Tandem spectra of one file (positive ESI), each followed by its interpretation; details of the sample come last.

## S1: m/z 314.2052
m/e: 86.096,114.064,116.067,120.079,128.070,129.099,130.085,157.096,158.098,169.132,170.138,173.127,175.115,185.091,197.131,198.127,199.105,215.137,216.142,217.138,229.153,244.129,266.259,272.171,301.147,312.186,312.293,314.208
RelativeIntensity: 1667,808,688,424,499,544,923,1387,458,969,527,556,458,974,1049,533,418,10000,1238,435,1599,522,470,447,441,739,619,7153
assignment: C5H12N+,C4H8N3O+,-,C8H10N+ (loss of C7H18N2O4),C6H10NO2+ (loss of C9H18N2O2),-,C6H12NO2+ (loss of C9H16N2O2),C7H13N2O2+ (loss of C8H15NO2),-,C9H17N2O+ (loss of C6H11NO3),-,C8H17N2O2+ (loss of C7H11NO2),-,C8H13N2O3+ (loss of C7H15NO),-,C14H16N+ (loss of CH12N2O4),C9H15N2O3+ (loss of C6H13NO),C10H19N2O3+ (loss of C5H9NO),-,-,C11H21N2O3+ (loss of C4H7NO),C10H18N3O4+ (loss of C5H10),-,-,-,-,-,C15H28N3O4+ precursor
-> Likely formula C15H27N3O4 ([M+H]+, ion C15H28N3O4+). (p = 0.90). RT 2.0 min.

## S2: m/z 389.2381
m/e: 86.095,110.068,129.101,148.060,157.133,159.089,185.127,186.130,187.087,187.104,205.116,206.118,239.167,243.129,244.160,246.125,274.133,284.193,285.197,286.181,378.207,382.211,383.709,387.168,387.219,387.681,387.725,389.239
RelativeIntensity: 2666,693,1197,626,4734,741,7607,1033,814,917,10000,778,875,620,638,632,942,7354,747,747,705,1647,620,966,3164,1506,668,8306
assignment: C5H12N+,-,C6H13N2O+,C5H10NO4+,C8H17N2O+,-,C9H17N2O2+,-,C11H11N2O+,C8H15N2O3+,C8H17N2O4+ (loss of C9H16N2O2),-,C8H23N4O4+ (loss of C9H10O2),C6H19N4O6+ (loss of C11H14),-,-,-,C14H26N3O3+ (loss of C3H7NO3),-,-,-,-,-,-,-,-,-,C17H33N4O6+ precursor
-> Likely formula C17H32N4O6 ([M+H]+, ion C17H33N4O6+). (p = 0.94). RT 2.1 min.
Structure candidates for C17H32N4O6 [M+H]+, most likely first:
- Ala-Leu-Val-Ser, CC(C)CC(NC(=O)C(C)N)C(=O)NC(C(=O)NC(CO)C(=O)O)C(C)C, p=18%
- CCC(C)C(NC(=O)C(C)N)C(=O)NC(C(=O)NC(CO)C(=O)O)C(C)C (in silico), p=4%
- other, p=78%

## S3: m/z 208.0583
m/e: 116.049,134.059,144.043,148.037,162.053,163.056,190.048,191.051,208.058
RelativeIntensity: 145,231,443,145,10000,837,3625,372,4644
assignment: -,-,C9H6NO+ (loss of CH2O2 + H2O),-,C9H8NO2+ (loss of CH2O2),-,C10H8NO3+ (loss of H2O),-,C10H10NO4+ precursor
-> Ion formula C10H10NO4+; adduct and structure open. (p = 1.00). RT 2.1 min.

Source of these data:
Species: Mus musculus
Instrument: maXis
Preparation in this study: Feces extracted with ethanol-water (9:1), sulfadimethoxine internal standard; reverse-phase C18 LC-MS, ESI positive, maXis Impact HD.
Extract: ethanol-water (9:1)
Treatment: normal chow diet
Antibiotics: none
Method: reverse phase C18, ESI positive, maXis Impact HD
Strain: C57Bl/6
Material: feces
Time: 6 months
Genotype: wild type
Study: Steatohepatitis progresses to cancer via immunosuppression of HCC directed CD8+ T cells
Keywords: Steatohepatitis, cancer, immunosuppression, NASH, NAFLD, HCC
